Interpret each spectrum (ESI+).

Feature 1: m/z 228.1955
dominant (above 30% of base peak): [193.158 [C13H21O+ (H2O + NH3 lost)],175.148 [C13H19+ (2 H2O + NH3 lost)],109.101 [C8H13+],97.101 [C7H13+],95.085 [C7H11+],83.085 [C6H11+],81.070 [C6H9+]]
intermediate (5-30%): [228.196 [precursor],211.169 [C13H23O2+ (NH3 lost)],201.091,151.148 [C11H19+ (C2H7NO2 lost)],147.117 [C11H15+ (C2H11NO2 lost)],137.096,133.101 [C10H13+ (C3H13NO2 lost)],123.117 [C9H15+],119.085 [C9H11+],111.080 [C7H11O+],97.065 [C6H9O+],93.070 [C7H9+],69.070 [C5H9+],67.054 [C5H7+],55.054 [C4H7+]]
Result: Ion formula C13H26NO2+; adduct and structure open. Class: Fatty Acyls. Elutes at 4.9 min.

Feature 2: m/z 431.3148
dominant (above 30% of base peak): [413.304,271.205 [C19H27O+],253.195 [C19H25+]]
intermediate (5-30%): [431.315 [precursor],414.307,355.262,272.209,254.198,175.111 [C12H15O+],159.117 [C12H15+],157.101 [C12H13+],147.117 [C11H15+],121.101,113.059,109.101 [C8H13+],107.085 [C8H11+],85.065]
minor (below 5%): [197.132 [C15H17+],171.116 [C13H15+],145.101 [C11H13+],133.101 [C10H13+]]
Result: Level 3: related to the [M+H]+ ion of diosgenin, CC1CCC2(OC1)OC1CC3C4CC=C5CC(O)CCC5(C)C4CCC3(C)C1C2C, with +O (+15.9949 Da). Formula C27H42O4, [M+H]+. Probably an extra oxygen (hydroxylated or oxidized form); the site is not known. Treat the relationship as a lead only. Elutes at 4.6 min.

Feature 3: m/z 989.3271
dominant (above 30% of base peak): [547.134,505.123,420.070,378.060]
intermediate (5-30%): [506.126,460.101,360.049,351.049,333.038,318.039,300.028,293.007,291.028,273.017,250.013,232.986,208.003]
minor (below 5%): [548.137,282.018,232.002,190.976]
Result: Not annotated. Elutes at 4.8 min.

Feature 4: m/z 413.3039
dominant (above 30% of base peak): [253.195 [C19H25+]]
intermediate (5-30%): [413.305 [precursor],396.296,395.294 [C27H39O2+ (H2O lost)],271.205 [C19H27O+],255.210 [C19H27+],254.198,214.107,182.117,171.117 [C13H15+],159.117 [C12H15+],157.101 [C12H13+],147.117 [C11H15+],145.101 [C11H13+],133.101 [C10H13+],121.101,109.101 [C8H13+]]
minor (below 5%): [337.252 [C24H33O+ (C3H8O2 lost)],107.085 [C8H11+],95.085 [C7H11+],85.065 [C5H9O+],81.070 [C6H9+]]
Result: Ion formula C27H41O3+; adduct and structure open. Class: Steroids and steroid derivatives. Elutes at 4.8 min.

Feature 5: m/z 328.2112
dominant (above 30% of base peak): [100.076 [C5H10NO+]]
intermediate (5-30%): [328.211 [precursor],310.201 [C17H28NO4+ (H2O lost)],147.117 [C11H15+],133.101 [C10H13+],118.086 [C5H12NO2+],101.060 [C5H9O2+],95.085 [C7H11+],81.070 [C6H9+]]
minor (below 5%): [292.190 [C17H26NO3+ (2 H2O lost)],271.060,264.195,193.123 [C12H17O2+],175.111,165.127 [C11H17O+],119.085,109.101 [C8H13+],107.085,101.079,93.070 [C7H9+],67.054]
Result: Ion formula C17H30NO5+; adduct and structure open. Elutes at 4.9 min.

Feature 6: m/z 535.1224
dominant (above 30% of base peak): [517.112 [C28H21O10+ (H2O lost)],301.070 [C16H13O6+],283.060 [C16H11O5+]]
intermediate (5-30%): [535.124 [precursor],518.115,369.059 [C19H13O8+],367.081 [C20H15O7+],325.070 [C18H13O6+],302.073,151.039 [C8H7O3+]]
minor (below 5%): [351.049,284.063,257.081,255.064,184.073]
Result: Likely formula C28H22O11 ([M+H]+, ion C28H23O11+). Elutes at 4.9 min.

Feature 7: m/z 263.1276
dominant (above 30% of base peak): [83.049 [C5H7O+]]
intermediate (5-30%): [263.128 [precursor],235.132 [C14H19O3+ (CO lost)],221.117 [C13H17O3+ (C2H2O lost)],203.106 [C13H15O2+ (C2H4O2 lost)],175.111 [C12H15O+ (C3H4O3 lost)],55.054 [C4H7+]]
minor (below 5%): [189.091 [C12H13O2+ (C3H6O2 lost)],188.083,181.086,179.070,161.059,95.085 [C7H11+],81.070]
Result: Ion formula C15H19O4+; adduct and structure open. Elutes at 4.7 min.

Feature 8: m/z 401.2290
dominant (above 30% of base peak): [401.229 [precursor],247.167 [C14H24NaO2+]]
intermediate (5-30%): [248.170,177.052 [C8H10NaO3+]]
minor (below 5%): [383.258,365.246,303.086,121.101,107.085 [C8H11+],95.085,81.070]
Result: Likely formula C22H34O5 ([M+Na]+, ion C22H34NaO5+). Elutes at 4.8 min.

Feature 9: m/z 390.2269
dominant (above 30% of base peak): [231.138 [C15H19O2+],161.059 [C10H9O2+],149.023 [C8H5O3+],145.101 [C11H13+],133.028 [C8H5O2+],131.085 [C10H11+],114.091 [C6H12NO+]]
intermediate (5-30%): [232.141,213.127 [C15H17O+],195.117 [C15H15+],187.148 [C14H19+],175.075 [C11H11O2+],167.034 [C8H7O4+],160.097 [C7H14NO3+],149.059 [C9H9O2+],142.086 [C7H12NO2+],118.086 [C5H12NO2+],117.070 [C9H9+],72.081 [C4H10N+],71.086 [C5H11+],69.070 [C5H9+],57.070 [C4H9+]]
Result: Ion formula C22H32NO5+; adduct and structure open. Class: Naphthofurans. Elutes at 5.0 min.

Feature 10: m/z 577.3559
dominant (above 30% of base peak): [577.356 [precursor],474.293 [C24H41N3NaO5+],365.204]
intermediate (5-30%): [492.303 [C24H43N3NaO6+ (C4H7NO lost)],475.296,430.303 [C23H41N3NaO3+],376.220 [C18H31N3NaO4+],366.207,319.198,301.070,273.075,252.120 [C11H19NNaO4+],251.136 [C11H20N2NaO3+],212.128 [C11H18NO3+],100.112 [C6H14N+]]
minor (below 5%): [529.073,447.032,317.065,283.060,234.110,224.164,184.133]
Result: Likely formula C28H50N4O7 ([M+Na]+, ion C28H50N4NaO7+). Elutes at 4.8 min.

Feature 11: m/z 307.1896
dominant (above 30% of base peak): [179.106 [C11H15O2+],137.060 [C8H9O2+],109.065 [C7H9O+],99.080 [C6H11O+],71.085 [C5H11+]]
intermediate (5-30%): [307.191 [precursor],289.180 [C18H25O3+ (H2O lost)],271.169 [C18H23O2+ (2 H2O lost)],193.122 [C12H17O2+],191.106 [C12H15O2+],175.075 [C11H11O2+],173.096 [C12H13O+],151.112 [C10H15O+],147.080 [C10H11O+],137.096 [C9H13O+],95.085 [C7H11+],95.049 [C6H7O+],81.070 [C6H9+],81.033 [C5H5O+],79.054 [C6H7+],67.054 [C5H7+]]
minor (below 5%): [105.070 [C8H9+]]
Result: Ion formula C18H27O4+; adduct and structure open. Elutes at 4.9 min.

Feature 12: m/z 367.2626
dominant (above 30% of base peak): [367.262 [precursor]]
intermediate (5-30%): [349.252 [C25H33O+ (H2O lost)],321.257 [C24H33+ (CH2O2 lost)],231.138 [C15H19O2+],95.087]
minor (below 5%): [350.255,339.267 [C24H35O+ (CO lost)],335.013,308.025,267.212,213.127 [C15H17O+],201.163 [C15H21+],199.148 [C15H19+],185.132 [C14H17+],159.117 [C12H15+],135.117 [C10H15+],133.103,121.103,119.087,109.103,107.087,81.071]
Result: Ion formula C25H35O2+; adduct and structure open. Class: Prenol lipids. Elutes at 4.9 min.

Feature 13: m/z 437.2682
dominant (above 30% of base peak): [437.267 [precursor],123.117 [C9H15+],81.070 [C6H9+]]
intermediate (5-30%): [419.257 [C28H35O3+ (H2O lost)],378.261,279.137 [C19H19O2+],253.122 [C17H17O2+],241.122 [C16H17O2+],225.127 [C16H17O+],187.075 [C12H11O2+],151.112 [C10H15O+],149.132 [C11H17+],135.117 [C10H15+],133.101 [C10H13+],121.101,111.080 [C7H11O+],109.101 [C8H13+],107.085 [C8H11+],95.085 [C7H11+],93.070 [C7H9+],83.085 [C6H11+],69.070 [C5H9+]]
Result: Ion formula C28H37O4+; adduct and structure open. Elutes at 4.9 min.

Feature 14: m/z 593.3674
dominant (above 30% of base peak): [271.205 [C19H27O+],253.195 [C19H25+],157.101 [C12H13+]]
intermediate (5-30%): [593.368 [precursor],575.357 [C33H51O8+ (H2O lost)],517.315 [C30H45O7+ (C3H8O2 lost)],433.257 [C25H37O6+],254.198,171.116 [C13H15+],159.116 [C12H15+],147.117 [C11H15+],145.101 [C11H13+],145.049 [C6H9O4+],133.101 [C10H13+],127.039 [C6H7O3+],121.101,113.059 [C6H9O2+],109.101 [C8H13+],107.085 [C8H11+],97.028 [C5H5O2+],85.065 [C5H9O+],85.028 [C4H5O2+]]
Result: Ion formula C33H53O9+; adduct and structure open. Class: Steroids and steroid derivatives. Elutes at 4.6 min.

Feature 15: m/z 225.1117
dominant (above 30% of base peak): [123.044 [C7H7O2+]]
intermediate (5-30%): [225.111 [precursor],184.095,183.101 [C10H15O3+ (C2H2O lost)],165.091 [C10H13O2+ (C2H4O2 lost)],95.049 [C6H7O+]]
minor (below 5%): [124.047]
Result: Ion formula C12H17O4+; adduct and structure open. Elutes at 4.7 min.

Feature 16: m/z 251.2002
dominant (above 30% of base peak): [251.201 [precursor],233.189 [C16H25O+ (H2O lost)],215.179 [C16H23+ (2 H2O lost)],191.179 [C14H23+ (C2H4O2 lost)],167.106 [C10H15O2+ (C6H12 lost)],163.111 [C11H15O+ (C5H12O lost)],149.096 [C10H13O+],135.117 [C10H15+],135.080 [C9H11O+],131.085 [C10H11+],121.101,109.101 [C8H13+],107.085 [C8H11+],95.085 [C7H11+],93.070 [C7H9+],81.070 [C6H9+],67.054 [C5H7+]]
intermediate (5-30%): [191.070,181.122 [C11H17O2+ (C5H10 lost)],149.132 [C11H17+],145.101,79.054 [C6H7+]]
Result: Ion formula C16H27O2+; adduct and structure open. Class: Fatty Acyls. Elutes at 5.0 min.

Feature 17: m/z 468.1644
dominant (above 30% of base peak): [303.086 [C16H15O6+],285.075 [C16H13O5+],273.075 [C15H13O5+]]
intermediate (5-30%): [450.155 [C25H24NO7+ (H2O lost)],304.089,274.079,259.096 [C15H15O4+],257.080 [C15H13O4+],229.086 [C14H13O3+]]
minor (below 5%): [213.091,132.081 [C9H10N+]]
Result: Ion formula C25H26NO8+; adduct and structure open. Elutes at 5.0 min.

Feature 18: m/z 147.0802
dominant (above 30% of base peak): [147.080 [precursor],119.085 [C9H11+ (CO lost)],91.054 [C7H7+ (C3H4O lost)]]
intermediate (5-30%): [129.070 [C10H9+ (H2O lost)],120.089,119.049 [C8H7O+ (C2H4 lost)],117.070 [C9H9+ (CH2O lost)],105.070 [C8H9+ (C2H2O lost)],55.018 [C3H3O+ (C7H8 lost)]]
minor (below 5%): [132.057,124.015,123.964,118.065,107.049 [C7H7O+ (C3H4 lost)]]
Result: Ion formula C10H11O+; adduct and structure open. Elutes at 4.7 min.

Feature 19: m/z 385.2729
dominant (above 30% of base peak): [385.273 [precursor],367.262 [C25H35O2+ (H2O lost)]]
intermediate (5-30%): [349.252 [C25H33O+ (2 H2O lost)],231.138 [C15H19O2+],215.179 [C16H23+],213.127 [C15H17O+],201.163 [C15H21+],185.132 [C14H17+],161.132 [C12H17+],159.117 [C12H15+],149.132 [C11H17+],147.117 [C11H15+],135.117 [C10H15+],133.101 [C10H13+],121.101,119.085 [C9H11+],109.101 [C8H13+],107.085 [C8H11+],105.070 [C8H9+],95.085 [C7H11+],93.070 [C7H9+],81.070 [C6H9+]]
Result: Ion formula C25H37O3+; adduct and structure open. Elutes at 4.9 min.

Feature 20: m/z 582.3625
dominant (above 30% of base peak): [385.273 [C25H37O3+],367.262]
intermediate (5-30%): [403.283 [C25H39O4+],386.276,349.251,301.070 [C16H13O6+],231.138 [C15H19O2+],215.179 [C16H23+],201.163 [C15H21+],161.132 [C12H17+],149.132 [C11H17+],147.117 [C11H15+],135.117 [C10H15+],133.101 [C10H13+],121.101,119.085 [C9H11+],109.101 [C8H13+],107.085 [C8H11+],95.085 [C7H11+],93.070 [C7H9+],85.028 [C4H5O2+],81.070 [C6H9+]]
Result: Likely formula C31H48O9 ([M+NH4]+, ion C31H52NO9+). Elutes at 4.9 min.

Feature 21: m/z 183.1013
dominant (above 30% of base peak): [183.101 [precursor]]
intermediate (5-30%): [165.091 [C10H13O2+ (H2O lost)],141.054 [C7H9O3+ (C3H6 lost)],125.060 [C7H9O2+ (C3H6O lost)],123.044 [C7H7O2+ (C3H8O lost)],111.044 [C6H7O2+ (C4H8O lost)]]
minor (below 5%): [167.070 [C9H11O3+ (CH4 lost)],147.080 [C10H11O+ (2 H2O lost)],139.075 [C8H11O2+ (C2H4O lost)],137.096 [C9H13O+ (CH2O2 lost)],123.080 [C8H11O+ (C2H4O2 lost)],119.085 [C9H11+ (CH2O2 + H2O lost)],113.964,109.101 [C8H13+ (C2H2O3 lost)],97.065 [C6H9O+ (C4H6O2 lost)],95.085 [C7H11+ (C3H4O3 lost)],95.049 [C6H7O+ (C4H8O2 lost)],93.070 [C7H9+ (C3H6O3 lost)],83.049 [C5H7O+],72.081,67.054 [C5H7+],55.054 [C4H7+]]
Result: Ion formula C10H15O3+; adduct and structure open. Elutes at 4.8 min.

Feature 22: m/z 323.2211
dominant (above 30% of base peak): [323.221 [precursor],137.060 [C8H9O2+],135.117 [C10H15+],121.101,109.065 [C7H9O+],95.085 [C7H11+],93.070 [C7H9+],81.070 [C6H9+],71.049 [C4H7O+]]
intermediate (5-30%): [291.195,273.184,165.091 [C10H13O2+],163.111 [C11H15O+],153.127,147.080 [C10H11O+],145.101 [C11H13+],119.085 [C9H11+],109.101 [C8H13+],107.085 [C8H11+],83.085 [C6H11+],79.054 [C6H7+],67.054 [C5H7+]]
Result: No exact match. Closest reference: 5-(1,2,4a,5-tetramethyl-7-oxo-3,4,8,8a-tetrahydro-2H-naphthalen-1-yl)-3-methylpentanoic acid, CC1=CC(=O)CC2C1(C)CCC(C)C2(C)CCC(C)CC(=O)O ([M+H]+ 321.2424), shifted by +1.9793 (+O -CH2). That gives C19H30O4 ([M+H]+). The link is tentative. Elutes at 4.7 min.

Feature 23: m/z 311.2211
dominant (above 30% of base peak): [293.211 [C18H29O3+ (H2O lost)],275.200 [C18H27O2+ (2 H2O lost)],159.117 [C12H15+],133.101 [C10H13+],99.080 [C6H11O+],95.085 [C7H11+],93.070 [C7H9+],83.085 [C6H11+],81.070 [C6H9+],71.085 [C5H11+],67.054 [C5H7+]]
intermediate (5-30%): [247.205 [C17H27O+ (CH2O2 + H2O lost)],177.127 [C12H17O+],163.111 [C11H15O+],141.091 [C8H13O2+],135.117 [C10H15+],125.096 [C8H13O+],121.101,111.080 [C7H11O+],109.101 [C8H13+],107.085 [C8H11+],100.076]
Result: Ion formula C18H31O4+; adduct and structure open. Elutes at 4.9 min.

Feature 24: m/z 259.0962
dominant (above 30% of base peak): [259.096 [precursor],213.091 [C14H13O2+ (CH2O2 lost)]]
intermediate (5-30%): [241.085 [C15H13O3+ (H2O lost)],227.070 [C14H11O3+ (CH4O lost)],177.054 [C10H9O3+ (C5H6O lost)],137.060 [C8H9O2+],109.028 [C6H5O2+]]
minor (below 5%): [244.072,242.089,231.101 [C14H15O3+ (CO lost)],231.065 [C13H11O4+ (C2H4 lost)],228.077,226.061,217.086 [C13H13O3+ (C2H2O lost)],214.094,199.075 [C13H11O2+ (C2H4O2 lost)],198.067 [C13H10O2+•],181.064 [C13H9O+ (C2H6O3 lost)],171.080 [C12H11O+ (C3H4O3 lost)],123.044 [C7H7O2+],121.065,111.044 [C6H7O2+]]
Result: Ion formula C15H15O4+; adduct and structure open. Elutes at 4.8 min.

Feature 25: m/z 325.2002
dominant (above 30% of base peak): [209.117 [C12H17O3+],191.106 [C12H15O2+],137.060 [C8H9O2+]]
intermediate (5-30%): [303.086,285.075,257.080,210.120,173.095 [C12H13O+],167.106 [C10H15O2+],109.065 [C7H9O+],81.070 [C6H9+],81.033 [C5H5O+],62.060]
minor (below 5%): [193.097,177.127,145.101,107.049,99.080,95.085,95.049 [C6H7O+],71.085]
Result: Ion formula C18H29O5+; adduct and structure open. Elutes at 4.9 min.

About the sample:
Species: Alternaria
Mass spectrometer: Q Exactive
Sample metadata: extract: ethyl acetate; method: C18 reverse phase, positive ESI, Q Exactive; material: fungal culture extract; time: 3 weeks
Data set: Chemical and Genetic Fungal Diversity
